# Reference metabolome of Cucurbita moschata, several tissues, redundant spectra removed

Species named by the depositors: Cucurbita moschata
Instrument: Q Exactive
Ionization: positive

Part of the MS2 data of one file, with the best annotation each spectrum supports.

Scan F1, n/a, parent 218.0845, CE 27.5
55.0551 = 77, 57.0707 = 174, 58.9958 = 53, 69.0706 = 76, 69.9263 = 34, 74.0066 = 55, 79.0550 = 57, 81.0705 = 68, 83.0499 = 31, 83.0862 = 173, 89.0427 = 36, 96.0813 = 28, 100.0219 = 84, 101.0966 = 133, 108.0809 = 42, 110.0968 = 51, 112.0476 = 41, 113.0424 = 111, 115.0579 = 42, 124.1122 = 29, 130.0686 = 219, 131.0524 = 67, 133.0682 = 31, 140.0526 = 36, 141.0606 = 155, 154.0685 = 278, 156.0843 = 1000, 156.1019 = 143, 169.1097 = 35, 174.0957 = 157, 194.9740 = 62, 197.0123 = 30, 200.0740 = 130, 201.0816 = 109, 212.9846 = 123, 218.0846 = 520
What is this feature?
The ion is C9H16NO3S+. Class: Carboxylic acids and derivatives.
Annotated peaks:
55.0551: C4H7+
57.0707: C4H9+
58.9958: C2H3S+
69.0706: C5H9+
74.0066: C2H4NS+
79.0550: C6H7+
81.0705: C6H9+
83.0862: C6H11+
100.0219: C4H6NS+
101.0966: C6H13O+
108.0809: C7H10N+
110.0968: C7H12N+
113.0424: C6H9S+
115.0579: C6H11S+
130.0686: C6H12NS+ (C3H4O3 lost)
131.0524: C6H11OS+ (C3H5NO2 lost)
154.0685: C8H12NS+ (CH2O2 + H2O lost)
156.0843: C8H14NS+ (CH2O3 lost)
156.1019: C8H14NO2+ (CH2OS lost)
174.0957: C8H16NOS+ (CO2 lost)
200.0740: C9H14NO2S+ (H2O lost)
218.0846: precursor

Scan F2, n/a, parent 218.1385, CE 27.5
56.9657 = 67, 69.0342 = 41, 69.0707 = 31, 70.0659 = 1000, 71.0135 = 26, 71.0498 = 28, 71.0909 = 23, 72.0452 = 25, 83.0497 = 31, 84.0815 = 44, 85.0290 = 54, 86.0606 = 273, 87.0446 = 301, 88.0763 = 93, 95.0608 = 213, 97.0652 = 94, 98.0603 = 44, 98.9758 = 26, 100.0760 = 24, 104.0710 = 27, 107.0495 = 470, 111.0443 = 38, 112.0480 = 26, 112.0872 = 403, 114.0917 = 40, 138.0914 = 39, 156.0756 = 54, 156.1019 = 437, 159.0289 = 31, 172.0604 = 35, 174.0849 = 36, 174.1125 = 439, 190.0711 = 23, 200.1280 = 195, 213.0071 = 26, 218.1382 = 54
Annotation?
The ion is C10H20NO4+. Class: Carboxylic acids and derivatives.
Annotated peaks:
69.0342: C4H5O+
70.0659: C4H8N+
84.0815: C5H10N+
85.0290: C4H5O2+
86.0606: C4H8NO+
87.0446: C4H7O2+
88.0763: C4H10NO+
97.0652: C6H9O+
98.0603: C5H8NO+
107.0495: C7H7O+
156.1019: C8H14NO2+ (C2H6O2 lost)
174.1125: C8H16NO3+ (C2H4O lost)
200.1280: C10H18NO3+ (H2O lost)
218.1382: precursor

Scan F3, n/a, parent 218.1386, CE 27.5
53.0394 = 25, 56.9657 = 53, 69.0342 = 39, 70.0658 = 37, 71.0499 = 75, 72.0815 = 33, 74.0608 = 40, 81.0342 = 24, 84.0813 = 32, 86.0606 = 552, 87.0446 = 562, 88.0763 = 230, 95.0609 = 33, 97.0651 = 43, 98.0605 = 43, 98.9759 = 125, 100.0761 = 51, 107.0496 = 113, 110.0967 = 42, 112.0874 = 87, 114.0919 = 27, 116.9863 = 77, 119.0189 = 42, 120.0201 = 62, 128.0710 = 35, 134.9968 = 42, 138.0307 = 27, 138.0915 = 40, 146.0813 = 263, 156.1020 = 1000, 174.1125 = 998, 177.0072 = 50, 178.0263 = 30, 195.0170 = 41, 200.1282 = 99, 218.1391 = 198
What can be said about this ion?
The ion is C10H20NO4+.
Annotated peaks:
71.0499: C4H7O+
74.0608: C3H8NO+
86.0606: C4H8NO+
87.0446: C4H7O2+
88.0763: C4H10NO+
97.0651: C6H9O+
98.0605: C5H8NO+
100.0761: C5H10NO+
107.0496: C7H7O+
110.0967: C7H12N+
138.0915: C8H12NO+ (C2H8O3 lost)
146.0813: C6H12NO3+ (C4H8O lost)
156.1020: C8H14NO2+ (C2H6O2 lost)
174.1125: C8H16NO3+ (C2H4O lost)
200.1282: C10H18NO3+ (H2O lost)
218.1391: precursor

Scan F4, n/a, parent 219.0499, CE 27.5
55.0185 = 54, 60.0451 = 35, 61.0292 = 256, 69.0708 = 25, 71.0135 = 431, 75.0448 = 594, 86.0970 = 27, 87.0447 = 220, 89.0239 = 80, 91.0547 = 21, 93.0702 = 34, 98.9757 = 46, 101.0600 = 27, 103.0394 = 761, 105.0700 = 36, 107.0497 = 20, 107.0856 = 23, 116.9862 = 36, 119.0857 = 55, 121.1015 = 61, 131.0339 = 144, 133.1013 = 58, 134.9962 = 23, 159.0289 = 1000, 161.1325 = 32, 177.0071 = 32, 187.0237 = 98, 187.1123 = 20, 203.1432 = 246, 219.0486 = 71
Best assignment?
C8H11O7+; most likely C8H10O7 as [M+H]+. No structure assigned.
Annotated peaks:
55.0185: C3H3O+
61.0292: C2H5O2+
71.0135: C3H3O2+
75.0448: C3H7O2+
87.0447: C4H7O2+
89.0239: C3H5O3+
103.0394: C4H7O3+
131.0339: C5H7O4+ (C3H4O3 lost)
159.0289: C6H7O5+ (C2H4O2 lost)
187.0237: C7H7O6+ (CH4O lost)
219.0486: precursor

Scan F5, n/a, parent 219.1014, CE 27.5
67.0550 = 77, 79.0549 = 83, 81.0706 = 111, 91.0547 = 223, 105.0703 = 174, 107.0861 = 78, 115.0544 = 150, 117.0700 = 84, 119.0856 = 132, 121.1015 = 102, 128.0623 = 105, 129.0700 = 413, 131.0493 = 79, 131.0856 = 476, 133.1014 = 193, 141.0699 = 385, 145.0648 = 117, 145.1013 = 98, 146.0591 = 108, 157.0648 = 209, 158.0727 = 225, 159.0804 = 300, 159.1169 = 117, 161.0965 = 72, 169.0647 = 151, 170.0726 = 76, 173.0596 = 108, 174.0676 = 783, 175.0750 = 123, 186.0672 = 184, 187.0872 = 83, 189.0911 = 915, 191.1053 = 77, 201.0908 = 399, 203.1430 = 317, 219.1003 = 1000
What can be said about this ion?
Unknown.

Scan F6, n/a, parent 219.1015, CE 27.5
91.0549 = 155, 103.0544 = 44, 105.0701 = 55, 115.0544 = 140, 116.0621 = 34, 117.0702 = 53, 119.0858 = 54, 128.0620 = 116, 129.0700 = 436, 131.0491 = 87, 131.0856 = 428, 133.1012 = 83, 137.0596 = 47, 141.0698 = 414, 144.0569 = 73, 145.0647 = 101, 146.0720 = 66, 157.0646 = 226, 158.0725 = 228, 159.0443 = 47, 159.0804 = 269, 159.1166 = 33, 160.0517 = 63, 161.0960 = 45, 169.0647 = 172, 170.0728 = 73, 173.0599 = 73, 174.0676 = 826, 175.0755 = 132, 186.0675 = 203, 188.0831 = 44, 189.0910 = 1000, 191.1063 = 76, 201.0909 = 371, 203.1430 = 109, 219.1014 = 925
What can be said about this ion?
The ion is C13H15O3+.
Annotated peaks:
91.0549: C7H7+
103.0544: C8H7+
105.0701: C8H9+
115.0544: C9H7+
117.0702: C9H9+
119.0858: C9H11+
128.0620: C10H8+•
129.0700: C10H9+ (C3H6O3 lost)
131.0491: C9H7O+ (C4H8O2 lost)
131.0856: C10H11+ (C3H4O3 lost)
133.1012: C10H13+ (C3H2O3 lost)
137.0596: C8H9O2+ (C5H6O lost)
141.0698: C11H9+ (C2H6O3 lost)
145.0647: C10H9O+ (C3H6O2 lost)
157.0646: C11H9O+ (C2H6O2 lost)
158.0725: C11H10O+•
159.0443: C10H7O2+ (C3H8O lost)
159.0804: C11H11O+ (C2H4O2 lost)
161.0960: C11H13O+ (C2H2O2 lost)
169.0647: C12H9O+ (CH6O2 lost)
173.0599: C11H9O2+ (C2H6O lost)
174.0676: C11H10O2+•
175.0755: C11H11O2+ (C2H4O lost)
186.0675: C12H10O2+•
189.0910: C12H13O2+ (CH2O lost)
191.1063: C12H15O2+ (CO lost)
201.0909: C13H13O2+ (H2O lost)
219.1014: precursor

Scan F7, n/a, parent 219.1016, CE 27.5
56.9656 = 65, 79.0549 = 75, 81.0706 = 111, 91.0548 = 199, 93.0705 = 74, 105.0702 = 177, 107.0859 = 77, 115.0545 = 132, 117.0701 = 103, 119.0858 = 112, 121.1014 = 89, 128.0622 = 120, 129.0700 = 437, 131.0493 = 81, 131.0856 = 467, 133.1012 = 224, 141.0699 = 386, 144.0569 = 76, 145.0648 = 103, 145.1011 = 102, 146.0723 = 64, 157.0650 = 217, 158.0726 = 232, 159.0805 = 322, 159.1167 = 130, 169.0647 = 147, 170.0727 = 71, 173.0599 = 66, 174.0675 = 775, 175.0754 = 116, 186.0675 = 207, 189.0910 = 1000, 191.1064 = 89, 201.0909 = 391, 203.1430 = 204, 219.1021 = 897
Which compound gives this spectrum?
The ion is C13H15O3+.
Annotated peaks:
79.0549: C6H7+
81.0706: C6H9+
91.0548: C7H7+
93.0705: C7H9+
105.0702: C8H9+
107.0859: C8H11+
115.0545: C9H7+
117.0701: C9H9+
119.0858: C9H11+
121.1014: C9H13+ (C4H2O3 lost)
128.0622: C10H8+•
129.0700: C10H9+ (C3H6O3 lost)
131.0493: C9H7O+ (C4H8O2 lost)
131.0856: C10H11+ (C3H4O3 lost)
133.1012: C10H13+ (C3H2O3 lost)
141.0699: C11H9+ (C2H6O3 lost)
145.0648: C10H9O+ (C3H6O2 lost)
145.1011: C11H13+ (C2H2O3 lost)
157.0650: C11H9O+ (C2H6O2 lost)
158.0726: C11H10O+•
159.0805: C11H11O+ (C2H4O2 lost)
169.0647: C12H9O+ (CH6O2 lost)
173.0599: C11H9O2+ (C2H6O lost)
174.0675: C11H10O2+•
175.0754: C11H11O2+ (C2H4O lost)
186.0675: C12H10O2+•
189.0910: C12H13O2+ (CH2O lost)
191.1064: C12H15O2+ (CO lost)
201.0909: C13H13O2+ (H2O lost)
219.1021: precursor

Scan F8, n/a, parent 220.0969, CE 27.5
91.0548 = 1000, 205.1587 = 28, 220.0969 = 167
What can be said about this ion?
The ion is C12H14NO3+.
Annotated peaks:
91.0548: C7H7+
220.0969: precursor
